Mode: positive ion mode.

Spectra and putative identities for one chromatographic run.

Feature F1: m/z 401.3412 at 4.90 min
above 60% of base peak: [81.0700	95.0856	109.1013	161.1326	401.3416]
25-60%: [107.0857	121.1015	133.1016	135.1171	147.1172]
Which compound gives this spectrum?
The ion is C27H45O2+. Likely class: Steroids and steroid derivatives. Estimated probability 0.99.

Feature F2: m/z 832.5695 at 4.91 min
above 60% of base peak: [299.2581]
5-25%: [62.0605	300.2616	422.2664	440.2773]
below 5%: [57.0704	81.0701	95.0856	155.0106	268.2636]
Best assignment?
No confident match or formula.

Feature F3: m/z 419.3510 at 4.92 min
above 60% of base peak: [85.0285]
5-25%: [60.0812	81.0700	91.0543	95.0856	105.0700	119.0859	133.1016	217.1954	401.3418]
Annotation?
The ion is C27H47O3+. Estimated probability 1.00.

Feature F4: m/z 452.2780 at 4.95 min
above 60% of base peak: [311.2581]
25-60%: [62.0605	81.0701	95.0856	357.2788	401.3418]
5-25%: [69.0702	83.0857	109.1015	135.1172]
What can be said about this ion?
Fragments are those of a lysophosphatidylethanolamine. Mass fits LPE 16:1, C21H42NO7P, as [M+H]+.

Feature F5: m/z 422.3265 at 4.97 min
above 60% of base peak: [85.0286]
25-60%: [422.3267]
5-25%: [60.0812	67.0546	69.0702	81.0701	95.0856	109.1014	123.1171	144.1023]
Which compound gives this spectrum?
Level 3: CAR 18:3 | C25H43NO4 | [M+H]+.

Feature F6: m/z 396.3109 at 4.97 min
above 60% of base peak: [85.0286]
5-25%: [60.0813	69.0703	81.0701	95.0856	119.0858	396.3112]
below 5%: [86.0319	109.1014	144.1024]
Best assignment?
The ion is C23H42NO4+. Likely class: Fatty Acyls. Estimated probability 1.00.

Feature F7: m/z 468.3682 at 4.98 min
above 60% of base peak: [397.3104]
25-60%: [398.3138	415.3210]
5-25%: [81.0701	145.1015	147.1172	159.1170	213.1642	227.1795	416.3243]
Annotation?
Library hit: trihydroxycholestanoic acid; C27H46O5; [M+NH4]+; CC(CCCC(C)C1CCC2C3C(O)CC4CC(O)CCC4(C)C3CC(O)C12C)C(=O)O.

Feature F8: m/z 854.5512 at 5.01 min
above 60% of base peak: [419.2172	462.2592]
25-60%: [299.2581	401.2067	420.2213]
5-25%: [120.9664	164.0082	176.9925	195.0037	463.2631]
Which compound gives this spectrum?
Not annotated.

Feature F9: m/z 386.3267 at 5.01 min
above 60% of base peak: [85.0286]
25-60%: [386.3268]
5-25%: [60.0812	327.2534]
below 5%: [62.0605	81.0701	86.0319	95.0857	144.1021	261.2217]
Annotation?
[M+H]+ of CAR 15:0, C22H43NO4 (rule-based lipid annotation).

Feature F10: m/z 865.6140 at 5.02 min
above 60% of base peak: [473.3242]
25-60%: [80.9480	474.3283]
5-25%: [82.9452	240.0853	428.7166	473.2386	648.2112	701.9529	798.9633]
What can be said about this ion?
Not annotated.

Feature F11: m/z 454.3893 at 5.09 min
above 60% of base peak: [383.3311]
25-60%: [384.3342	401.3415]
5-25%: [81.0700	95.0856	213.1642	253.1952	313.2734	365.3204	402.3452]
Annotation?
[M+NH4]+ of C27H48O4: 5beta-cholestane-3alpha,7alpha,12alpha,26-tetrol, CC(CO)CCCC(C)C1CCC2C3C(O)CC4CC(O)CCC4(C)C3CC(O)C12C, or an isomer much like it. Estimated probability 0.92.
Chance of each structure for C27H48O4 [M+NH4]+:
5beta-cholestane-3alpha,7alpha,12alpha,26-tetrol, CC(CO)CCCC(C)C1CCC2C3C(O)CC4CC(O)CCC4(C)C3CC(O)C12C (0.42)
5beta-Cholestane-3alpha,7alpha,12alpha,23-tetrol, CC(C)CC(O)CC(C)C1CCC2C3C(O)CC4CC(O)CCC4(C)C3CC(O)C12C (0.05)
Cholestane-3,7,12,25-tetrol, CC(CCCC(C)(C)O)C1CCC2C3C(O)CC4CC(O)CCC4(C)C3CC(O)C12C (0.04)
5alpha-Cholestane-3alpha,7alpha,16alpha,26-tetrol, CC(CO)CCCC(C)C1C(O)CC2C3C(O)CC4CC(O)CCC4(C)C3CCC21C (0.04)
5beta-cholestane-3alpha,7alpha,12alpha,24-tetrol, CC(C)C(O)CCC(C)C1CCC2C3C(O)CC4CC(O)CCC4(C)C3CC(O)C12C (0.03)
not listed (0.42)

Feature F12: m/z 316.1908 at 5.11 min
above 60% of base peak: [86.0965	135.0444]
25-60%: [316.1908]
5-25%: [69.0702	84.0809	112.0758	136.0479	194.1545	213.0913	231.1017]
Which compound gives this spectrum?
Tentative: piperettine (C19H25NO3, [M+H]+), O=C(CCCCC=Cc1ccc2c(c1)OCO2)N1CCCCC1, or a close isomer.

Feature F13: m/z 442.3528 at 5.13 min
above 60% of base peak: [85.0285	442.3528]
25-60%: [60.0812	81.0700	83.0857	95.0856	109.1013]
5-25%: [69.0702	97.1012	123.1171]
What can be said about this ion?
[M+H]+ of CAR 18:1;O, C25H47NO5 (rule-based lipid annotation).

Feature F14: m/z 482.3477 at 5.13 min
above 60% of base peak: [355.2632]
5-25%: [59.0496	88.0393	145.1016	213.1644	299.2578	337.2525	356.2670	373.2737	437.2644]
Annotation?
Likely formula C27H44O6 ([M+NH4]+, ion C27H48NO6+). Estimated probability 0.93.
Chance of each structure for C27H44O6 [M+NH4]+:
CCC(=O)OC1CCC2(C)C(C1)CC(O)C1C2CC(O)C2(C)C(C(C)CCC(=O)O)CCC12 (in silico) (0.15)
CC(CCC(=O)O)C1CCC2C3C(O)CC4CC(OCC5CO5)CCC4(C)C3CC(O)C12C (0.04)
not listed (0.81)

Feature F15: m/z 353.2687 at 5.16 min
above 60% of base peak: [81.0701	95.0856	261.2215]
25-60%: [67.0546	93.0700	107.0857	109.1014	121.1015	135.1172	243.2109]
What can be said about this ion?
[M+H]+ of MG 18:3, C21H36O4. Estimated probability 0.93.

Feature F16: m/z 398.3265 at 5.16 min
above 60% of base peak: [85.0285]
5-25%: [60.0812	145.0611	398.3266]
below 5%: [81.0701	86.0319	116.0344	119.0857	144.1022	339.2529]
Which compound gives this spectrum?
CAR 16:1, C23H43NO4, [M+H]+; acylcarnitine by its class-specific fragments.

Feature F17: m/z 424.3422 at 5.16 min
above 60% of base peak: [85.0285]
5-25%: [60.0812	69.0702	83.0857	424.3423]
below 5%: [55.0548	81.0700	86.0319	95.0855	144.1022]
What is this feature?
The ion is C25H46NO4+. Estimated probability 1.00.

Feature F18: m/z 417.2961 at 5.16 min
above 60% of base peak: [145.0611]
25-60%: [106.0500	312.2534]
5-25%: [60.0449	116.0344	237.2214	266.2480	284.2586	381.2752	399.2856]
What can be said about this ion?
Likely formula C21H40N2O6 ([M+H]+, ion C21H41N2O6+). Likely class: Carboxylic acids and derivatives. Estimated probability 1.00.
Chance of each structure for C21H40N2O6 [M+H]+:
CCCCCCCCCCCCCC(O)CC(=O)NCC(=O)NC(CO)C(=O)O (in silico) (0.15)
CC(C)CCCCCCCCCCC(O)CC(=O)NCC(=O)NC(CO)C(=O)O (in silico) (0.06)
not listed (0.79)

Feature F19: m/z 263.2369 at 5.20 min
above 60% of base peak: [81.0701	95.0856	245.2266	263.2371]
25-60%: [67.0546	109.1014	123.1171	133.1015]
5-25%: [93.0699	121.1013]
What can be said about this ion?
The ion is C18H31O+. Estimated probability 1.00.

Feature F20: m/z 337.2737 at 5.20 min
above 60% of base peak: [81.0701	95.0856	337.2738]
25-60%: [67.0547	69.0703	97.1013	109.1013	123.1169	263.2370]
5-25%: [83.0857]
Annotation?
The ion is C21H37O3+. Estimated probability 1.00.

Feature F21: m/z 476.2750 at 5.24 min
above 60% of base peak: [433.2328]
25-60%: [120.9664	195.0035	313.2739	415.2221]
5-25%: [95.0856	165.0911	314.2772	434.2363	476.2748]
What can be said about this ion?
Lipid LPE 16:0 (C21H44NO7P, [M+Na]+), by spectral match.

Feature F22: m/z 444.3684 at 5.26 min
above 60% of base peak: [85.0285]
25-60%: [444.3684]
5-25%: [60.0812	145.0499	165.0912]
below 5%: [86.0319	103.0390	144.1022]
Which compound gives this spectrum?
CAR 18:0;O, C25H49NO5, [M+H]+; acylcarnitine by its class-specific fragments. Only the carbons, unsaturation and extra oxygens of the chain are known.

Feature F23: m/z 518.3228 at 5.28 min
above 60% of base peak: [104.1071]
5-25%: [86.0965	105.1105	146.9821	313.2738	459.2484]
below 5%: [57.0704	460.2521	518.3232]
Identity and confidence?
LPC 16:0, C24H50NO7P, [M+Na]+ (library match).

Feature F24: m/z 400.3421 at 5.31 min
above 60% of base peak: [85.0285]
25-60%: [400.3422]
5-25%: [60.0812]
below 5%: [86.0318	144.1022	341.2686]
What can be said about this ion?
The ion is C23H46NO4+. Estimated probability 1.00.

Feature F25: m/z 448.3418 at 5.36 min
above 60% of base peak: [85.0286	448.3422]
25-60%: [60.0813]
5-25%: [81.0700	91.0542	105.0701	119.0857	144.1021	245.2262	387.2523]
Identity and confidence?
Tentative: CAR 20:4 (C27H45NO4, [M+H]+). Double-bond position and branching are not determined.

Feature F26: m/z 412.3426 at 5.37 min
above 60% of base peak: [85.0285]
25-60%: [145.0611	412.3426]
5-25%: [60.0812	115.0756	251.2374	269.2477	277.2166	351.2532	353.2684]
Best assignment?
CAR 17:1, C24H45NO4, [M+H]+; acylcarnitine by its class-specific fragments.

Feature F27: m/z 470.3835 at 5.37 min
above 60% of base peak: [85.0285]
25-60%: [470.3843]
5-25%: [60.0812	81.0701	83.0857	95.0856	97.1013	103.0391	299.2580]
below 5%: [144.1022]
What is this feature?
acylcarnitine; CAR 20:1;O; C27H51NO5; [M+H]+.

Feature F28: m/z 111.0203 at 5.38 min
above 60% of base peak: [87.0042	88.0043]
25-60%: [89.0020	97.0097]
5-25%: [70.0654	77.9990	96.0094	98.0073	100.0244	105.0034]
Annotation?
Unassigned.

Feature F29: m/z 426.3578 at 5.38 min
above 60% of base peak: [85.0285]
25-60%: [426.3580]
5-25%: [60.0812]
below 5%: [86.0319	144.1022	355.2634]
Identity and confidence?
The ion is C25H48NO4+. Estimated probability 1.00.

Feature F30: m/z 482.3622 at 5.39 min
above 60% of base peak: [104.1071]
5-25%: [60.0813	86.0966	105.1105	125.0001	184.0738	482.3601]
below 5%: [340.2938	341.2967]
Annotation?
C24H52NO6P, seen as [M+H]+: LPC O-16:0.

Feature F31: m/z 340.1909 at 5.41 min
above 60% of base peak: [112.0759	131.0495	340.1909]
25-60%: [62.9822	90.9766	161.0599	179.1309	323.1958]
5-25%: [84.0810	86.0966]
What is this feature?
The ion is C21H26NO3+. Likely class: Benzodioxoles. Estimated probability 0.99.

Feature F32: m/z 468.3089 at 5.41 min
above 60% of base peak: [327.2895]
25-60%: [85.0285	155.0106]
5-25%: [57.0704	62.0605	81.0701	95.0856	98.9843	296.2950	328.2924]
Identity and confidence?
Lipid: LPE 17:0 (C22H46NO7P, [M+H]+). Branching and the place of the chain on the backbone are not determined.

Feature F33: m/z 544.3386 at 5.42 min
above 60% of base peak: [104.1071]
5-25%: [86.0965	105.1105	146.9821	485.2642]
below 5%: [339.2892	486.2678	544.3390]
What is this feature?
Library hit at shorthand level: LPC 18:1 | C26H52NO7P | [M+Na]+.

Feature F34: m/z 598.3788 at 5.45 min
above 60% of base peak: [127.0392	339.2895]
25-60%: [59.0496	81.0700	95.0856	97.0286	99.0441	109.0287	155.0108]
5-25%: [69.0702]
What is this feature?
Likely formula C28H52O12 ([M+NH4]+, ion C28H56NO12+). Estimated probability 0.94.

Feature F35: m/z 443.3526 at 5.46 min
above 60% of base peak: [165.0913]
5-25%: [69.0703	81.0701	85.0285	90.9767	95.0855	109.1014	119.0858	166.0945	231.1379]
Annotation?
The ion is C29H47O3+. Estimated probability 1.00.
Chance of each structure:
13'-carboxy-alpha-tocopherol, Cc1c(C)c2c(c(C)c1O)CCC(C)(CCCC(C)CCCC(C)CCCC(C)C(=O)O)O2 as [M+H-H2O]+ (0.17)
CC(C)=CCCC(C)=CCCC(C)=CCCC(C)(O)CCc1c(C)c(O)c(C)c(C)c1O as [M+H]+ (0.06)
CC(C=O)=CCCC(C)CCCC(C)CCCC1(C)CCc2c(C)c(O)c(C)c(C)c2O1 as [M+H]+ (in silico) (0.04)
not listed (0.73)

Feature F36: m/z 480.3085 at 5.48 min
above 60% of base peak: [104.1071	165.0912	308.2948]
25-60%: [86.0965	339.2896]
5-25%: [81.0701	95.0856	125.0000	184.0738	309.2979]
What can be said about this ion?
The ion is C23H47NO7P+. Estimated probability 0.99.

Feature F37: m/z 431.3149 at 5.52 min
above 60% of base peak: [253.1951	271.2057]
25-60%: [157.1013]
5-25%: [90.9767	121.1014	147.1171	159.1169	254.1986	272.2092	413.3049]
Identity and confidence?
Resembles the [M+H]+ spectrum of diosgenin (CC1CCC2(OC1)OC1CC3C4CC=C5CC(O)CCC5(C)C4CCC3(C)C1C2C, m/z 415.3207); the precursor differs by +O. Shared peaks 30, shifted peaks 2. Likely C27H42O4, observed as [M+H]+. Reads as an extra oxygen (hydroxylated or oxidized form). Treat the relationship as a lead only.

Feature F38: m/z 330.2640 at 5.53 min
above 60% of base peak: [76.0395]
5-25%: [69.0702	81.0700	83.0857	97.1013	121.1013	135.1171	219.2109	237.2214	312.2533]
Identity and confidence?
C18H35NO4, seen as [M+H]+. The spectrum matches 3-hydroxyhexadecanoyl glycine, CCCCCCCCCCCCCC(O)CC(=O)NCC(=O)O (MSI level 2). Chain isomers are possible.
